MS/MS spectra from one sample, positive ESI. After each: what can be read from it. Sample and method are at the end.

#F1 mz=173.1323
[90.9033, 4] [100.1124, 3] [117.0699, 3][C9H9+ loss of C4H8] [117.9701, 2]
[122.0193, 13] [129.0699, 3][C10H9+ loss of C3H8] [131.0856, 31][C10H11+ loss of C3H6] [131.9295, 4]
[132.0030, 3] [132.0804, 2] [143.0862, 3][C11H11+ loss of C2H6] [145.1013, 19][C11H13+ loss of C2H4]
[149.9406, 21] [150.0141, 17] [158.1089, 8][C12H14+•] [173.1326, 100][C13H17+ (precursor)]
ID: Ion formula C13H17+; adduct and structure open. Possibly formed in the source. tR 295 s.

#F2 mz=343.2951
[53.0098, 5] [67.0544, 8][C5H7+] [81.0702, 9][C6H9+] [93.0701, 9][C7H9+]
[95.0857, 16][C7H11+] [107.0483, 6][C7H7O+] [107.0855, 13][C8H11+] [109.1014, 11][C8H13+]
[121.1017, 10][C9H13+] [133.1017, 8][C10H13+] [147.1171, 9][C11H15+] [161.1329, 8][C12H17+]
[201.1636, 8] [240.2327, 100][C15H30NO+]
ID: Ion formula C19H39N2O3+; adduct and structure open. Class: Carboxylic acids and derivatives. tR 296 s.

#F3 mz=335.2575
[81.0701, 28] [93.0699, 26] [95.0856, 28][C7H11+] [105.0699, 18][C8H9+]
[107.0855, 45][C8H11+] [109.1012, 44][C8H13+] [119.0855, 23][C9H11+] [121.1012, 29][C9H13+]
[123.1169, 20][C9H15+] [133.1013, 24][C10H13+] [135.1168, 47][C10H15+] [145.1013, 18][C11H13+]
[147.1169, 48][C11H15+] [149.1327, 38][C11H17+] [157.1014, 13][C12H13+] [159.1171, 28][C12H15+]
[161.1326, 25][C12H17+] [173.1323, 21][C13H17+] [175.1481, 14][C13H19+] [185.1328, 20]
[187.1480, 15][C14H19+] [199.1484, 13] [255.2107, 19][C19H27+ loss of C2H8O3] [273.2211, 16]
[281.2263, 54][C21H29+ loss of 3 H2O] [299.2365, 92][C21H31O+ loss of 2 H2O] [317.2479, 48][C21H33O2+ loss of H2O] [335.2585, 100][C21H35O3+ (precursor)]
ID: C21H34O3, [M+H]+: 11-Keto-pregnanediol or an isomer (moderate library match). CC(O)C1CCC2C3CCC4CC(O)CCC4(C)C3C(=O)CC12C. Compound class: Lipids and lipid-like molecules > Steroids and steroid derivatives. tR 296 s.

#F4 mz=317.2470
[67.0546, 8][C5H7+] [81.0701, 9][C6H9+] [93.0700, 13][C7H9+] [95.0856, 9][C7H11+]
[105.0695, 5][C8H9+] [107.0491, 16][C7H7O+] [107.0854, 13][C8H11+] [109.1012, 12][C8H13+]
[119.0854, 7][C9H11+] [121.1011, 9][C9H13+] [131.0853, 4][C10H11+] [133.1010, 5][C10H13+]
[135.1168, 18][C10H15+] [147.1165, 9][C11H15+] [149.1326, 34][C11H17+] [159.1170, 8][C12H15+]
[161.1324, 7][C12H17+] [171.1166, 4][C13H15+] [173.1320, 4][C13H17+] [175.1476, 5][C13H19+]
[253.1944, 5][C19H25+ loss of C2H8O2] [255.2088, 4] [257.2259, 10][C19H29+ loss of C2H4O2] [271.2054, 5][C19H27O+ loss of C2H6O]
[281.2261, 11][C21H29+ loss of 2 H2O] [299.1993, 5] [299.2362, 24][C21H31O+ loss of H2O] [317.2469, 100][C21H33O2+ (precursor)]
ID: Ion formula C21H33O2+; adduct and structure open. tR 296 s.

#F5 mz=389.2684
[81.0701, 16][C6H9+] [93.0699, 7][C7H9+] [95.0856, 19][C7H11+] [99.0442, 8][C5H7O2+]
[105.0698, 9][C8H9+] [107.0856, 26][C8H11+] [109.1013, 16][C8H13+] [119.0855, 19][C9H11+]
[121.1012, 27][C9H13+] [133.1013, 25][C10H13+] [135.1169, 24][C10H15+] [145.1016, 8][C11H13+]
[147.1167, 46][C11H15+] [157.1012, 10][C12H13+] [163.1120, 15][C11H15O+] [165.1273, 21][C11H17O+]
[173.1329, 18][C13H17+] [177.1275, 18][C12H17O+] [181.1224, 8][C11H17O2+] [193.1221, 82][C12H17O2+]
[195.1382, 16][C12H19O2+] [221.1537, 14][C14H21O2+] [229.1596, 8][C16H21O+] [233.1534, 7][C15H21O2+]
[335.2373, 25][C24H31O+ loss of 3 H2O] [353.2471, 49][C24H33O2+ loss of 2 H2O] [371.2576, 38][C24H35O3+ loss of H2O] [389.2690, 100][C24H37O4+ (precursor)]
ID: Ion formula C24H37O4+; adduct and structure open. Class: Steroids and steroid derivatives. tR 298 s.

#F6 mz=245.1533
[81.0699, 6][C6H9+] [137.0963, 3] [149.0962, 74][C10H13O+ loss of C6H8O] [150.0993, 5]
[165.0913, 3] [175.1117, 5][C12H15O+ loss of C4H6O] [187.1118, 3] [188.1189, 5]
[189.1278, 11][C13H17O+ loss of C3H4O] [199.1483, 5][C15H19+ loss of CH2O2] [201.1274, 100][C14H17O+ loss of C2H4O] [202.1307, 8]
[203.1432, 36][C14H19O+ loss of C2H2O] [212.1193, 7] [217.1585, 4] [227.1434, 33][C16H19O+ loss of H2O]
[245.1537, 94][C16H21O2+ (precursor)]
ID: Ion formula C16H21O2+; adduct and structure open. Class: Benzopyrans. tR 298 s.

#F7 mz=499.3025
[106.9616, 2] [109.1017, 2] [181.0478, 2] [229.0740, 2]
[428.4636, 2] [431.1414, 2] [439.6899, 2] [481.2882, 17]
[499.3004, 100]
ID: No confident match or formula. tR 299 s.

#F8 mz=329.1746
[90.9767, 8] [174.9729, 5] [201.0909, 11][C13H13O2+] [227.1071, 7][C15H15O2+]
[283.1687, 36][C19H23O2+ loss of CH2O2] [329.1747, 100][C20H25O4+ (precursor)]
ID: Ion formula C20H25O4+; adduct and structure open. tR 300 s.
Candidates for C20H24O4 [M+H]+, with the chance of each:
- CC1OC(=O)c2cc3c(cc21)CCC1C(C)(C(=O)O)CCCC31C, p=0.12
- COc1ccc(C2=CCCC(C)C=CC(C(=O)O)=CC2)c(OC)c1, p=0.07
- other, p=0.81

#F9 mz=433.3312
[63.0563, 3] [69.0702, 4][C5H9+] [71.0862, 5][C5H11+] [80.0481, 4]
[81.0703, 9][C6H9+] [83.0854, 4][C6H11+] [91.9131, 4] [93.0701, 6][C7H9+]
[95.0856, 21][C7H11+] [107.0858, 7][C8H11+] [109.1013, 20][C8H13+] [119.0859, 4][C9H11+]
[121.0653, 5][C8H9O+] [149.1326, 6][C11H17+] [157.1012, 6][C12H13+] [159.0809, 6][C11H11O+]
[175.1118, 5][C12H15O+] [193.1229, 5][C12H17O2+] [201.1268, 10][C14H17O+] [397.3119, 6][C27H41O2+ loss of 2 H2O]
[415.3217, 100][C27H43O3+ loss of H2O] [416.3255, 18] [433.3312, 26][C27H45O4+ (precursor)]
ID: Ion formula C27H45O4+; adduct and structure open. Class: Steroids and steroid derivatives. tR 301 s.

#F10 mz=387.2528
[81.0703, 7][C6H9+] [95.0860, 13][C7H11+] [97.0649, 80][C6H9O+] [107.0859, 14][C8H11+]
[109.0649, 74][C7H9O+] [119.0862, 12][C9H11+] [121.1020, 13][C9H13+] [123.0809, 16][C8H11O+]
[131.0862, 6][C10H11+] [133.1016, 7][C10H13+] [145.1017, 20][C11H13+] [147.1172, 8][C11H15+]
[149.0967, 17][C10H13O+] [157.1022, 7][C12H13+] [171.1176, 6][C13H15+] [173.0968, 7][C12H13O+]
[175.1121, 7][C12H15O+] [199.1490, 16][C15H19+] [209.1333, 6][C16H17+] [211.1488, 7][C16H19+]
[305.2280, 12][C23H29+ loss of CH6O4] [323.2373, 100][C23H31O+ loss of CH2O2 + H2O] [324.2404, 15] [333.2195, 25]
[351.2321, 49][C24H31O2+ loss of 2 H2O] [369.2430, 80][C24H33O3+ loss of H2O] [370.2466, 12] [387.2563, 16][C24H35O4+ (precursor)]
ID: Likely formula C24H34O4 ([M+H]+, ion C24H35O4+). Class: Steroids and steroid derivatives. tR 305 s.
Candidates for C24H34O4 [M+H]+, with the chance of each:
- 3,12-Dioxochol-4-en-24-oic Acid, CC(CCC(=O)O)C1CCC2C3CCC4=CC(=O)CCC4(C)C3CC(=O)C12C, p=0.39
- other, p=0.61

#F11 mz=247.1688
[55.0547, 8][C4H7+] [81.0702, 15][C6H9+] [85.0649, 7][C5H9O+] [91.0541, 4][C7H7+]
[93.0700, 11][C7H9+] [95.0858, 17][C7H11+] [99.0439, 4][C5H7O2+] [101.0601, 14][C5H9O2+]
[105.0701, 36][C8H9+] [107.0855, 11][C8H11+] [119.0856, 32][C9H11+] [121.1013, 11][C9H13+]
[124.0871, 15] [131.0854, 9][C10H11+] [133.1012, 19][C10H13+] [145.1013, 18][C11H13+]
[147.1170, 37][C11H15+] [159.1171, 11][C12H15+ loss of C4H8O2] [169.1013, 14][C13H13+ loss of C3H10O2] [173.1325, 7][C13H17+ loss of C3H6O2]
[185.1325, 9][C14H17+ loss of C2H6O2] [187.1120, 7][C13H15O+ loss of C3H8O] [187.1482, 39][C14H19+ loss of C2H4O2] [191.1067, 4][C12H15O2+ loss of C4H8]
[201.1633, 3][C15H21+ loss of CH2O2] [211.1484, 23][C16H19+ loss of 2 H2O] [229.1586, 16][C16H21O+ loss of H2O] [247.1694, 100][C16H23O2+ (precursor)]
ID: Ion formula C16H23O2+; adduct and structure open. tR 305 s.

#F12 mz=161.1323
[55.0547, 3][C4H7+] [67.0546, 7][C5H7+ loss of C7H10] [69.0702, 6][C5H9+ loss of C7H8] [79.0544, 5][C6H7+ loss of C6H10]
[81.0701, 16][C6H9+ loss of C6H8] [91.0543, 17][C7H7+ loss of C5H10] [93.0701, 12][C7H9+ loss of C5H8] [95.0856, 5][C7H11+ loss of C5H6]
[105.0700, 42][C8H9+ loss of C4H8] [106.0732, 2] [107.0857, 4][C8H11+ loss of C4H6] [119.0856, 45][C9H11+ loss of C3H6]
[119.9570, 1] [120.0886, 1] [133.1012, 28][C10H13+ loss of C2H4] [134.1044, 2]
[159.1171, 1] [161.1327, 100][C12H17+ (precursor)]
ID: Ion formula C12H17+; adduct and structure open. tR 305 s.

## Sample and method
Sample origin: Rattus norvegicus
MS platform: Q Exactive
Preparation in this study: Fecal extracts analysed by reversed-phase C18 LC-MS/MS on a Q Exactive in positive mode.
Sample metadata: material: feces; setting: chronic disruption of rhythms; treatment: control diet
Dataset: ONR Primary - Rat - fecal
